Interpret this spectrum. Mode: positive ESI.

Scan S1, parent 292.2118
strong (>30%): 292.212 [C14H30NO5+ (precursor)] 118.086 [C5H12NO2+] 59.050 [C3H7O+] 58.066 [C3H8N+]
medium (5-30%): 117.091 [C6H13O2+] 57.034 [C3H5O+]
weak (<5%): 233.230 194.050 152.977 139.038 [C7H7O3+]
What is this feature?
Tentative composition C14H30NO5+. Confidence 0.87. Retention 2.0 min.

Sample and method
Source given for the study: environmental samples
MS platform: Q Exactive
Preparation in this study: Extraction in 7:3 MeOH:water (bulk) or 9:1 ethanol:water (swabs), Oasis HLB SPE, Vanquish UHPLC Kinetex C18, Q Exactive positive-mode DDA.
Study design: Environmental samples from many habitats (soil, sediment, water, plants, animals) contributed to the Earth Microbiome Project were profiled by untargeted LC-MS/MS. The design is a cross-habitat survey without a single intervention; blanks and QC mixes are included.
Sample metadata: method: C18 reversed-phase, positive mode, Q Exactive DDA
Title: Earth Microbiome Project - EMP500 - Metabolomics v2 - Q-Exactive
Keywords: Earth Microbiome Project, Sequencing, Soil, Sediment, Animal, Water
